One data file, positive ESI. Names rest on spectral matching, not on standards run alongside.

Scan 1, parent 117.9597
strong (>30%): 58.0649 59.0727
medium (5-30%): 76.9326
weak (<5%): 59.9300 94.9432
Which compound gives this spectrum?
Unknown. RT = 148 s

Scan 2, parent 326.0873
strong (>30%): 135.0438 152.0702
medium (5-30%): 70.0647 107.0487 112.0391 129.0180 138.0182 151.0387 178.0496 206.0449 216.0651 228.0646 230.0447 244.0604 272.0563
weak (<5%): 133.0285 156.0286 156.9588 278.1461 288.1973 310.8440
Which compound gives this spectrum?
Tentative composition C14H16NO8+. (p = 0.79). RT = 149 s.
Peak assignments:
70.0647 C4H8N+
107.0487 C7H7O+
112.0391 C5H6NO2+
129.0180 C5H5O4+
133.0285 C8H5O2+
135.0438 C8H7O2+
138.0182 C6H4NO3+
151.0387 C8H7O3+
152.0702 C8H10NO2+
156.0286 C6H6NO4+
178.0496 C9H8NO3+
206.0449 C10H8NO4+
216.0651 C12H10NO3+
228.0646 C13H10NO3+ loss of CH6O5
230.0447 C12H8NO4+ loss of C2H8O4
244.0604 C13H10NO4+ loss of CH6O4

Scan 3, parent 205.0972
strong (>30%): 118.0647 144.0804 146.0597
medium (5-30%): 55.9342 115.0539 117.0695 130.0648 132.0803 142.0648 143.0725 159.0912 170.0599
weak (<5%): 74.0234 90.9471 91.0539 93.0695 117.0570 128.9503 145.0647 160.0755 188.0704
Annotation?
Level 2: Tryptophan | C11H12N2O2 | [M+H]+ | C(N)(Cc1c[nH]c2ccccc12)C(=O)O. RT = 155 s.
Peak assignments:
74.0234 C2H4NO2+
91.0539 C7H7+
115.0539 C9H7+ loss of C2H6N2O2
117.0695 C9H9+ loss of C2H4N2O2
118.0647 C8H8N+ (*c1c[nH]c2ccccc12)
130.0648 C9H8N+ indolylmethyl (quinolinium)
132.0803 C9H10N+ (*Cc1c[nH]c2ccccc12)
142.0648 C10H8N+ loss of CH5NO2
143.0725 C10H9N+•
144.0804 C10H10N+ loss of CH3NO2
146.0597 C9H8NO+ loss of C2H5NO
159.0912 C10H11N2+ tryptophan immonium
160.0755 C10H10NO+ loss of CH3NO
170.0599 C11H8NO+ loss of H2O + NH3
188.0704 C11H10NO2+ loss of NH3

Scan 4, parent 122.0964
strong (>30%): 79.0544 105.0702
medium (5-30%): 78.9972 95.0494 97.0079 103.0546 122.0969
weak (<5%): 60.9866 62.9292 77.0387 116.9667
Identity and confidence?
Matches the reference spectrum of Phenethylamine. Formula C8H11N, ion [M+H]+, structure NCCc1ccccc1. RT = 157 s.
Peak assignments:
77.0387 C6H5+ phenyl
79.0544 C6H7+ loss of C2H5N
105.0702 C8H9+ loss of NH3
122.0969 C8H12N+ (precursor)

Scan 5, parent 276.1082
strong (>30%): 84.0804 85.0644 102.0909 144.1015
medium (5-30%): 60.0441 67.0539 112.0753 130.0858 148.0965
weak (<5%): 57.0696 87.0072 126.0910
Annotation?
Composition C11H18NO7+; not identified further. (p = 0.97). RT = 158 s.
Peak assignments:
57.0696 C4H9+
60.0441 C2H6NO+
67.0539 C5H7+
84.0804 C5H10N+
85.0644 C5H9O+
87.0072 C3H3O3+
102.0909 C5H12NO+
112.0753 C6H10NO+
130.0858 C6H12NO2+
144.1015 C7H14NO2+
148.0965 C6H14NO3+

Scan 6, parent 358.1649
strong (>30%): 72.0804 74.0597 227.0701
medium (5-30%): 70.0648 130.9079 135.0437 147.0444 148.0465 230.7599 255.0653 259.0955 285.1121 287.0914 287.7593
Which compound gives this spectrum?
Tentative composition C20H24NO5+. (p = 0.76). RT = 161 s.
Peak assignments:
70.0648 C4H8N+
72.0804 C4H10N+
74.0597 C3H8NO+
135.0437 C8H7O2+
147.0444 C9H7O2+
227.0701 C14H11O3+
255.0653 C15H11O4+
259.0955 C15H15O4+ loss of C5H9NO
285.1121 C17H17O4+ loss of C3H7NO
287.0914 C16H15O5+ loss of C4H9N

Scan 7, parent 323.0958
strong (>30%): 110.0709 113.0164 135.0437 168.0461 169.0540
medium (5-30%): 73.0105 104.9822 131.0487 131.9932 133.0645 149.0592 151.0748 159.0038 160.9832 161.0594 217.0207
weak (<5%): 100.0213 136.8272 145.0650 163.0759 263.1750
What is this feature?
No confident match or formula. RT = 169 s

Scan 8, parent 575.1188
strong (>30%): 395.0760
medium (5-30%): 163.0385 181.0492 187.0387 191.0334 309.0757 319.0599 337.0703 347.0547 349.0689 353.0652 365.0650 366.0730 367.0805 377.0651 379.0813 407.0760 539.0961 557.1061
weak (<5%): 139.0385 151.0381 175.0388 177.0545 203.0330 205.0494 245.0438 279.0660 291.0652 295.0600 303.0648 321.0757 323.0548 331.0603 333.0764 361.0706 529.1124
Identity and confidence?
Likely formula C30H22O12 ([M+H]+, ion C30H23O12+). (p = 0.95). RT = 171 s.
Peak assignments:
163.0385 C9H7O3+
181.0492 C9H9O4+
187.0387 C11H7O3+
191.0334 C10H7O4+
205.0494 C11H9O4+
309.0757 C18H13O5+
319.0599 C19H11O5+
331.0603 C20H11O5+
337.0703 C19H13O6+
347.0547 C20H11O6+
349.0689 C20H13O6+
353.0652 C19H13O7+
365.0650 C20H13O7+
367.0805 C20H15O7+
377.0651 C21H13O7+
379.0813 C21H15O7+
395.0760 C21H15O8+
407.0760 C22H15O8+
539.0961 C30H19O10+ loss of 2 H2O
557.1061 C30H21O11+ loss of H2O

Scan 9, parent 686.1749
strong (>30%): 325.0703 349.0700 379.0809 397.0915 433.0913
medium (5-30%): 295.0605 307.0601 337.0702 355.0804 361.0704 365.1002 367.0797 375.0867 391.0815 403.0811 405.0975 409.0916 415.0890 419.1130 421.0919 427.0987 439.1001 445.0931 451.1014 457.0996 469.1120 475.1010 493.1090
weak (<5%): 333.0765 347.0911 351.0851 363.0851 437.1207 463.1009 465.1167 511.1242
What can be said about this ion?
No annotation. RT = 172 s

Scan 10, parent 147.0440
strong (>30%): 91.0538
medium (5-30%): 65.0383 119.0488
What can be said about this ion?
Composition C9H7O2+; not identified further. (p = 1.00). RT = 176 s.
Peak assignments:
65.0383 C5H5+ loss of C4H2O2
91.0538 C7H7+ loss of C2O2
119.0488 C8H7O+ loss of CO

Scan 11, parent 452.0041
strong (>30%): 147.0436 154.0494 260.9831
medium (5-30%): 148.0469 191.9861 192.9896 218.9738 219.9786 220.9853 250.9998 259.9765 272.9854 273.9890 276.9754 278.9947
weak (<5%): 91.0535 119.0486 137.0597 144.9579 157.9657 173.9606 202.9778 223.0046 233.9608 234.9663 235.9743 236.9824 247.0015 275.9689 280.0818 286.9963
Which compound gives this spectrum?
Not annotated. RT = 177 s

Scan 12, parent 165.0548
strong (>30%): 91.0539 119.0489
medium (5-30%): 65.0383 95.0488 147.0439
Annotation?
Composition C9H9O3+; not identified further. (p = 1.00). RT = 177 s.
Peak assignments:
65.0383 C5H5+
91.0539 C7H7+ loss of C2H2O3
95.0488 C6H7O+ loss of C3H2O2
119.0489 C8H7O+ loss of CH2O2
147.0439 C9H7O2+ loss of H2O

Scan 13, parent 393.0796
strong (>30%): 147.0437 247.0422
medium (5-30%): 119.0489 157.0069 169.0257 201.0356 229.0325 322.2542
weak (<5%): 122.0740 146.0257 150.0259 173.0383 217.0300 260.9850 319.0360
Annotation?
Likely formula C16H18O10 ([M+Na]+, ion C16H18NaO10+). (p = 0.97). RT = 180 s.
Peak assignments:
119.0489 C8H7O+
147.0437 C9H7O2+
169.0257 C9H6NaO2+
201.0356 C6H10NaO6+
229.0325 C9H9O7+
247.0422 C7H12NaO8+

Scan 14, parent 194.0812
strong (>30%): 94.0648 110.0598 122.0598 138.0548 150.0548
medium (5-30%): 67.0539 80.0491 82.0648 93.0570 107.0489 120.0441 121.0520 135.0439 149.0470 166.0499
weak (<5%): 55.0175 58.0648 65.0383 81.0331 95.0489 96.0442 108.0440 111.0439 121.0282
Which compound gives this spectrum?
Composition C10H12NO3+; not identified further. (p = 0.99). RT = 181 s.
Peak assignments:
67.0539 C5H7+
80.0491 C5H6N+
82.0648 C5H8N+
94.0648 C6H8N+
107.0489 C7H7O+ loss of C3H5NO2
110.0598 C6H8NO+ loss of C4H4O2
120.0441 C7H6NO+ loss of C3H6O2
121.0282 C7H5O2+ loss of C3H7NO
121.0520 C7H7NO+•
122.0598 C7H8NO+ loss of C3H4O2
135.0439 C8H7O2+ loss of C2H5NO
138.0548 C7H8NO2+ loss of C3H4O
150.0548 C8H8NO2+ loss of C2H4O
166.0499 C8H8NO3+ loss of C2H4

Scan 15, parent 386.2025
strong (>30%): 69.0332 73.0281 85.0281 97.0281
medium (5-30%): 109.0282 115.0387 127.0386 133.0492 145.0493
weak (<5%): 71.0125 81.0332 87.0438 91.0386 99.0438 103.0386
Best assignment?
Likely formula C15H28O10 ([M+NH4]+, ion C15H32NO10+). (p = 0.98). RT = 181 s.
Peak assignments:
69.0332 C4H5O+
73.0281 C3H5O2+
81.0332 C5H5O+
85.0281 C4H5O2+
87.0438 C4H7O2+
97.0281 C5H5O2+
99.0438 C5H7O2+
109.0282 C6H5O2+
115.0387 C5H7O3+
127.0386 C6H7O3+
133.0492 C5H9O4+
145.0493 C6H9O4+

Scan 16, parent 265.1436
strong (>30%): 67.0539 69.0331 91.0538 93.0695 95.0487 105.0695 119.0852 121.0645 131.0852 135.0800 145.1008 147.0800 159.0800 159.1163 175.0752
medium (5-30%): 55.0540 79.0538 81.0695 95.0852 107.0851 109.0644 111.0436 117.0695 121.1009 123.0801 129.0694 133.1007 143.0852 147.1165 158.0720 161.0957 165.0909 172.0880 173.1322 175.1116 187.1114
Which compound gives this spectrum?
Composition C15H21O4+; not identified further. (p = 1.00). RT = 185 s.
Peak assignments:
55.0540 C4H7+
67.0539 C5H7+
69.0331 C4H5O+
79.0538 C6H7+
81.0695 C6H9+
91.0538 C7H7+
93.0695 C7H9+
95.0487 C6H7O+
95.0852 C7H11+
105.0695 C8H9+
107.0851 C8H11+
109.0644 C7H9O+
111.0436 C6H7O2+
117.0695 C9H9+
119.0852 C9H11+
121.0645 C8H9O+
121.1009 C9H13+
123.0801 C8H11O+
129.0694 C10H9+
131.0852 C10H11+
133.1007 C10H13+
135.0800 C9H11O+
143.0852 C11H11+
145.1008 C11H13+
147.0800 C10H11O+
147.1165 C11H15+
158.0720 C11H10O+•
159.0800 C11H11O+
159.1163 C12H15+
161.0957 C11H13O+
165.0909 C10H13O2+
172.0880 C12H12O+•
173.1322 C13H17+ loss of C2H4O4
175.0752 C11H11O2+ loss of C4H10O2
175.1116 C12H15O+ loss of C3H6O3
187.1114 C13H15O+ loss of C2H6O3

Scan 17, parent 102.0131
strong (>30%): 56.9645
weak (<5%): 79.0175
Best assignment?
Not annotated. RT = 189 s

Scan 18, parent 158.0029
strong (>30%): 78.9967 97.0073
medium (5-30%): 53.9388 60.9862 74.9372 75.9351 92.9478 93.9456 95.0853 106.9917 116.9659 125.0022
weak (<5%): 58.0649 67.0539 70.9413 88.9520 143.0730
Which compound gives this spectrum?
Unassigned. RT = 189 s

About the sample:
Organism: Piper arboreum
Preparation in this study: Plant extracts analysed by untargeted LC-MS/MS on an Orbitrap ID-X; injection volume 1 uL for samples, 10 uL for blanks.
Run details: method: Orbitrap ID-X, LC-MS/MS
Project: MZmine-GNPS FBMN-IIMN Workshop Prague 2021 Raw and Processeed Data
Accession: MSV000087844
